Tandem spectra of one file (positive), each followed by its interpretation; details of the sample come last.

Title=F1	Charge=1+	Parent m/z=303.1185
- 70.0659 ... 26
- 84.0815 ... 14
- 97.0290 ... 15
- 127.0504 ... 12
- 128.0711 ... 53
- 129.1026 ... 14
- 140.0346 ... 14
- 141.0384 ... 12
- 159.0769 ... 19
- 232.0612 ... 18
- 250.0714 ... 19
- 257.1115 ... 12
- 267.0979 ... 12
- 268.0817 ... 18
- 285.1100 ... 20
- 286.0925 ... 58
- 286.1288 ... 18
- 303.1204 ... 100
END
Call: Ion formula C12H19N2O7+; adduct and structure open. Estimated probability 1.00. Observed at 1.7 min.
Peaks: 70.0659 C4H8N+ | 84.0815 C5H10N+ | 97.0290 C5H5O2+ | 127.0504 C5H7N2O2+ (loss of C7H12O5) | 128.0711 C6H10NO2+ (loss of C6H9NO5) | 129.1026 C6H13N2O+ (loss of C6H6O6) | 140.0346 C6H6NO3+ (loss of C6H13NO4) | 159.0769 C6H11N2O3+ (loss of C6H8O4) | 232.0612 C12H10NO4+ (loss of H9NO3) | 250.0714 C12H12NO5+ (loss of 2 H2O + NH3) | 267.0979 C12H15N2O5+ (loss of 2 H2O) | 268.0817 C12H14NO6+ (loss of H2O + NH3) | 285.1100 C12H17N2O6+ (loss of H2O) | 286.0925 C12H16NO7+ (loss of NH3) | 303.1204 C12H19N2O7+ precursor

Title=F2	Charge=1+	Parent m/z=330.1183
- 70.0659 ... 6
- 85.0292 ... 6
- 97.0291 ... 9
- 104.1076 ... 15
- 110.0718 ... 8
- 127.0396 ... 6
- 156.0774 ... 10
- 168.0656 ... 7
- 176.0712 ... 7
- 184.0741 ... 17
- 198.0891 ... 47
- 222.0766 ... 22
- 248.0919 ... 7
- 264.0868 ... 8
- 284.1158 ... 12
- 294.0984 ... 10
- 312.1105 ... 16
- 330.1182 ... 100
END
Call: Formula only (level 4): ion C14H20NO8+; adduct uncertain. Observed at 1.7 min.
Peaks: 70.0659 C4H8N+ | 85.0292 C4H5O2+ | 97.0291 C5H5O2+ | 104.1076 C5H14NO+ | 127.0396 C6H7O3+ | 168.0656 C8H10NO3+ (loss of C6H10O5) | 176.0712 C10H10NO2+ (loss of C4H10O6) | 184.0741 C9H12O4+• | 198.0891 C10H14O4+• | 222.0766 C11H12NO4+ (loss of C3H8O4) | 248.0919 C13H14NO4+ (loss of CH6O4) | 264.0868 C13H14NO5+ (loss of CH6O3) | 294.0984 C14H16NO6+ (loss of 2 H2O) | 312.1105 C14H18NO7+ (loss of H2O) | 330.1182 C14H20NO8+ precursor

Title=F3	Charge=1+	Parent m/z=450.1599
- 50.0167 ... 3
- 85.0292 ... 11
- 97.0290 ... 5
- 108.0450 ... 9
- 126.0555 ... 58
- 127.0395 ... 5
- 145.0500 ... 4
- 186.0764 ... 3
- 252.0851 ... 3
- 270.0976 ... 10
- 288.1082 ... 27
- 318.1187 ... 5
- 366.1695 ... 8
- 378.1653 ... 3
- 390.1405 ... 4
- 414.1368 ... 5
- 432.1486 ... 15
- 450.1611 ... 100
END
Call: Ion formula C18H28NO12+; adduct and structure open. Another ion of the same compound would help confirm this. Estimated probability 0.92. Observed at 1.7 min.
Peaks: 85.0292 C4H5O2+ | 97.0290 C5H5O2+ | 108.0450 C6H6NO+ | 126.0555 C6H8NO2+ | 127.0395 C6H7O3+ | 145.0500 C6H9O4+ | 186.0764 C8H12NO4+ | 270.0976 C12H16NO6+ (loss of C6H12O6) | 288.1082 C12H18NO7+ (loss of C6H10O5) | 318.1187 C13H20NO8+ (loss of C5H8O4) | 390.1405 C16H24NO10+ (loss of C2H4O2) | 450.1611 C18H28NO12+ precursor

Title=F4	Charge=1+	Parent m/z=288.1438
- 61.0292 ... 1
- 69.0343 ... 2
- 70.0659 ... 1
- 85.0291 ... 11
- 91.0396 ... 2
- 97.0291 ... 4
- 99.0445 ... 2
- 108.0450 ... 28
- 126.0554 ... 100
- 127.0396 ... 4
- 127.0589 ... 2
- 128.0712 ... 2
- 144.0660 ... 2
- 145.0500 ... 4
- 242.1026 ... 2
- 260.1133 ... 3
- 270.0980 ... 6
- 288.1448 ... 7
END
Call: Ion formula C13H22NO6+; adduct and structure open. Estimated probability 0.95. Observed at 1.7 min.
Peaks: 85.0291 C4H5O2+ | 97.0291 C5H5O2+ (loss of C8H17NO4) | 108.0450 C6H6NO+ (loss of C7H16O5) | 126.0554 C6H8NO2+ (loss of C7H14O4) | 288.1448 C13H22NO6+ precursor

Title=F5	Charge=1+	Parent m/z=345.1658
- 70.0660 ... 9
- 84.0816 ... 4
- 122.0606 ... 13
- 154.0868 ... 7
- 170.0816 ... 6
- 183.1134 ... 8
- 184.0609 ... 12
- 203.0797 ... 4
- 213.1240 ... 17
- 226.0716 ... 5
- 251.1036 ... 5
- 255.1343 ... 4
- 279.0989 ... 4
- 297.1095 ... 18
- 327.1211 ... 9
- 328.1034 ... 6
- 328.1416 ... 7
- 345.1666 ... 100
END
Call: Tentative composition C15H25N2O7+. Estimated probability 0.80. Observed at 1.7 min.
Peaks: 70.0660 C4H8N+ | 84.0816 C5H10N+ | 122.0606 C7H8NO+ | 154.0868 C8H12NO2+ (loss of C7H13NO5) | 170.0816 C8H12NO3+ (loss of C7H13NO4) | 183.1134 C9H15N2O2+ (loss of C6H10O5) | 184.0609 C8H10NO4+ (loss of C7H15NO3) | 213.1240 C10H17N2O3+ (loss of C5H8O4) | 226.0716 C10H12NO5+ (loss of C5H13NO2) | 251.1036 C12H15N2O4+ (loss of C3H10O3) | 255.1343 C12H19N2O4+ (loss of C3H6O3) | 279.0989 C13H15N2O5+ (loss of C2H10O2) | 297.1095 C13H17N2O6+ (loss of C2H8O) | 328.1416 C15H22NO7+ (loss of NH3) | 345.1666 C15H25N2O7+ precursor

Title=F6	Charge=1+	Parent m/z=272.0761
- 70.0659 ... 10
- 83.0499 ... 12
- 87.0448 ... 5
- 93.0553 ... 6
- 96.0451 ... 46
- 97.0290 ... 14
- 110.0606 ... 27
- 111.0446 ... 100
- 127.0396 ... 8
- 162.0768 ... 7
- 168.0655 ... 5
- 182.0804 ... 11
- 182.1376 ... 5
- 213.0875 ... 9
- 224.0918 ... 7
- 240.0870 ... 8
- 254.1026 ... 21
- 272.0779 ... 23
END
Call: Tentative composition C11H14NO7+. Estimated probability 0.88. Observed at 1.7 min.
Peaks: 70.0659 C4H8N+ | 83.0499 C5H7O+ (loss of C6H7NO6) | 87.0448 C4H7O2+ (loss of C7H7NO5) | 93.0553 C3H9O3+ (loss of C8H5NO4) | 96.0451 C5H6NO+ (loss of C6H8O6) | 97.0290 C5H5O2+ (loss of C6H9NO5) | 110.0606 C6H8NO+ (loss of C5H6O6) | 111.0446 C6H7O2+ (loss of C5H7NO5) | 127.0396 C6H7O3+ (loss of C5H7NO4) | 168.0655 C8H10NO3+ (loss of C3H4O4) | 272.0779 C11H14NO7+ precursor

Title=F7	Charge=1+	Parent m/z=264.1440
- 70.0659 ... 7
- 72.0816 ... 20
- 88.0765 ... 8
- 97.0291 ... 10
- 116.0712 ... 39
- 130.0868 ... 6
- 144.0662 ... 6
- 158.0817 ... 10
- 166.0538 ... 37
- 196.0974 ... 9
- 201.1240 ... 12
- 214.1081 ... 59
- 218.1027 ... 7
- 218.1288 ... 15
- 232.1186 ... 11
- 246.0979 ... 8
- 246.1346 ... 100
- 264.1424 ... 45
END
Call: Ion formula C11H22NO6+; adduct and structure open. Estimated probability 0.99. Observed at 1.7 min.
Peaks: 70.0659 C4H8N+ (loss of C7H14O6) | 72.0816 C4H10N+ (loss of C7H12O6) | 88.0765 C4H10NO+ (loss of C7H12O5) | 97.0291 C5H5O2+ (loss of C6H17NO4) | 116.0712 C5H10NO2+ (loss of C6H12O4) | 130.0868 C6H12NO2+ (loss of C5H10O4) | 144.0662 C6H10NO3+ (loss of C5H12O3) | 158.0817 C7H12NO3+ (loss of C4H10O3) | 196.0974 C10H14NO3+ (loss of CH8O3) | 214.1081 C10H16NO4+ (loss of CH6O2) | 218.1027 C9H16NO5+ (loss of C2H6O) | 232.1186 C10H18NO5+ (loss of CH4O) | 246.1346 C11H20NO5+ (loss of H2O) | 264.1424 C11H22NO6+ precursor

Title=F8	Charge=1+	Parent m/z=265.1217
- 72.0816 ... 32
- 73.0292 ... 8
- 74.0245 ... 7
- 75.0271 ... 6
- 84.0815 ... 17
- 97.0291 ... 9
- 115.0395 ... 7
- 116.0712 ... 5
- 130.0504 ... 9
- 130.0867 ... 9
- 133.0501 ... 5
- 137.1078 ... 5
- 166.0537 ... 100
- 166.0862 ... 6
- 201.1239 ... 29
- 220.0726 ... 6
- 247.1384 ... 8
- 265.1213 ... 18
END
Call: C10H21N2O4S+; most likely C10H20N2O4S as [M+H]+. No structure assigned. Class: Carboxylic acids and derivatives. Estimated probability 0.93. Observed at 1.7 min.
Peaks: 72.0816 C4H10N+ (loss of C6H11NO4S) | 73.0292 C3H5O2+ (loss of C7H16N2O2S) | 74.0245 C2H4NO2+ (loss of C8H17NO2S) | 75.0271 C3H7S+ (loss of C7H14N2O4) | 84.0815 C5H10N+ (loss of C5H11NO4S) | 97.0291 C5H5O2+ (loss of C5H16N2O2S) | 115.0395 C5H7O3+ (loss of C5H14N2OS) | 116.0712 C5H10NO2+ (loss of C5H11NO2S) | 130.0504 C5H8NO3+ (loss of C5H13NOS) | 130.0867 C6H12NO2+ (loss of C4H9NO2S) | 133.0501 C5H9O4+ (loss of C5H12N2S) | 137.1078 C8H13N2+ (loss of C2H8O4S) | 166.0537 C5H12NO3S+ (loss of C5H9NO) | 166.0862 C9H12NO2+ (loss of CH9NO2S) | 201.1239 C9H17N2O3+ (loss of CH4OS) | 265.1213 C10H21N2O4S+ precursor
Possible structures for C10H20N2O4S [M+H]+ (probability): CC(C)C(N)C(=O)NC(CC[S+](C)[O-])C(=O)O, p=0.34 | not listed, p=0.66

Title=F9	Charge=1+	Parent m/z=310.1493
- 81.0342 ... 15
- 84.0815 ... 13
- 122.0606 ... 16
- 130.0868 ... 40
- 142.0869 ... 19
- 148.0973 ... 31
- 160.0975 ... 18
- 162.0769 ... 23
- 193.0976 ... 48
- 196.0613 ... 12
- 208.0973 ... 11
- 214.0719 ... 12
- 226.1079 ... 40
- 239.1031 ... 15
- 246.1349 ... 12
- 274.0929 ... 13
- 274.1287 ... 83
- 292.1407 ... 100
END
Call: C12H24NO8+; most likely C12H23NO8 as [M+H]+. No structure assigned. Estimated probability 0.99. Observed at 1.7 min.
Peaks: 81.0342 C5H5O+ | 84.0815 C5H10N+ | 122.0606 C7H8NO+ (loss of C5H16O7) | 130.0868 C6H12NO2+ (loss of C6H12O6) | 142.0869 C7H12NO2+ (loss of C5H12O6) | 148.0973 C6H14NO3+ (loss of C6H10O5) | 160.0975 C7H14NO3+ (loss of C5H10O5) | 162.0769 C6H12NO4+ (loss of C6H12O4) | 196.0613 C9H10NO4+ (loss of C3H14O4) | 208.0973 C11H14NO3+ (loss of CH10O5) | 214.0719 C9H12NO5+ (loss of C3H12O3) | 226.1079 C11H16NO4+ (loss of CH8O4) | 246.1349 C11H20NO5+ (loss of CH2O2 + H2O) | 274.1287 C12H20NO6+ (loss of 2 H2O) | 292.1407 C12H22NO7+ (loss of H2O)

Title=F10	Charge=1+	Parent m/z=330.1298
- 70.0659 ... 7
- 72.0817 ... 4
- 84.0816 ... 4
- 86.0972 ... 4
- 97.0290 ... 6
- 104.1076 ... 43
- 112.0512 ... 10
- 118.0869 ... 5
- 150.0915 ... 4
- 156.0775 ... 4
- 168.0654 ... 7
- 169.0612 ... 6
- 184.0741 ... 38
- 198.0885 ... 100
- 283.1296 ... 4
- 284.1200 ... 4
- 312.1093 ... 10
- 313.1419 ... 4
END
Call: Ion C13H20N3O7+; neutral C13H19N3O7, RDBE 6; structure open. Observed at 1.7 min.
Peaks: 70.0659 C4H8N+ | 72.0817 C4H10N+ | 97.0290 C5H5O2+ | 104.1076 C5H14NO+ | 112.0512 C4H6N3O+ | 118.0869 C5H12NO2+ | 150.0915 C9H12NO+ (loss of C4H8N2O6) | 168.0654 C8H10NO3+ (loss of C5H10N2O4) | 169.0612 C7H9N2O3+ (loss of C6H11NO4) | 184.0741 C9H12O4+• | 198.0885 C8H12N3O3+ (loss of C5H8O4)

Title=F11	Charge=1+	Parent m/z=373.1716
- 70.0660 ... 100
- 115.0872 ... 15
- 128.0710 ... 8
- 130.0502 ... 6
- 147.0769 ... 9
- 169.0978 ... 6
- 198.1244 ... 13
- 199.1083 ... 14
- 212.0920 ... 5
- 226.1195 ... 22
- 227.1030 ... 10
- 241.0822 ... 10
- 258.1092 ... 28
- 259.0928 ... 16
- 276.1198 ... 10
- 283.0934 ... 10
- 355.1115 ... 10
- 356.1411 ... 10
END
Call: C15H25N4O7+; most likely C15H24N4O7 as [M+H]+. No structure assigned. Estimated probability 0.99. Observed at 1.7 min.
Peaks: 70.0660 C4H8N+ | 115.0872 C5H11N2O+ | 128.0710 C6H10NO2+ | 130.0502 C5H8NO3+ | 147.0769 C5H11N2O3+ | 169.0978 C8H13N2O2+ | 198.1244 C9H16N3O2+ (loss of C6H9NO5) | 199.1083 C9H15N2O3+ (loss of C6H10N2O4) | 212.0920 C10H14NO4+ (loss of C5H11N3O3) | 226.1195 C10H16N3O3+ (loss of C5H9NO4) | 227.1030 C10H15N2O4+ (loss of C5H10N2O3) | 241.0822 C10H13N2O5+ (loss of C5H12N2O2) | 258.1092 C10H16N3O5+ (loss of C5H9NO2) | 259.0928 C10H15N2O6+ (loss of C5H10N2O) | 276.1198 C10H18N3O6+ (loss of C5H7NO) | 283.0934 C12H15N2O6+ (loss of C3H10N2O)

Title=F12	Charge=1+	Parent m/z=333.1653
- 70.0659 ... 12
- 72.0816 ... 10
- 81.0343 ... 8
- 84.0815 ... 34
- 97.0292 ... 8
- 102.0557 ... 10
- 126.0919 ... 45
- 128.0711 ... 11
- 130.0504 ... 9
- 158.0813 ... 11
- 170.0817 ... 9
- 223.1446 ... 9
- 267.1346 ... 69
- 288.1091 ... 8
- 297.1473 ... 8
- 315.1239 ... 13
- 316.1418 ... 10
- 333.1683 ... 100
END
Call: Tentative composition C14H25N2O7+. Estimated probability 0.84. Observed at 1.7 min.
Peaks: 70.0659 C4H8N+ | 72.0816 C4H10N+ | 81.0343 C5H5O+ | 84.0815 C5H10N+ | 97.0292 C5H5O2+ | 102.0557 C4H8NO2+ | 126.0919 C7H12NO+ | 128.0711 C6H10NO2+ | 130.0504 C5H8NO3+ | 158.0813 C7H12NO3+ (loss of C7H13NO4) | 170.0817 C8H12NO3+ (loss of C6H13NO4) | 223.1446 C12H19N2O2+ (loss of C2H6O5) | 267.1346 C13H19N2O4+ (loss of CH6O3) | 288.1091 C12H18NO7+ (loss of C2H7N) | 316.1418 C14H22NO7+ (loss of NH3) | 333.1683 C14H25N2O7+ precursor

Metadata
Source given for the study: cereal vinegar sediment (food)
Instrument: Q Exactive HF-X
Study design: Untargeted LC-MS/MS profiling of the metabolite composition of cereal vinegar sediment, a precipitate from traditional grain vinegar. Runs are replicate extracts of the same sediment in positive mode; the hepatoprotective mouse study is not part of these runs.
Preparation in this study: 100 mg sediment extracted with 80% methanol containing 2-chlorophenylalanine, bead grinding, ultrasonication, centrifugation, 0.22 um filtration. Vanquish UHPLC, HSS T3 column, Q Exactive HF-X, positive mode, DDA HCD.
Run details: method: positive mode, HSS T3, Q Exactive HF-X; extract: 80% methanol; material: cereal vinegar sediment
Title: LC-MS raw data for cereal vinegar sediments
Keywords: cereal vinegar sediment, LC-MS
Repository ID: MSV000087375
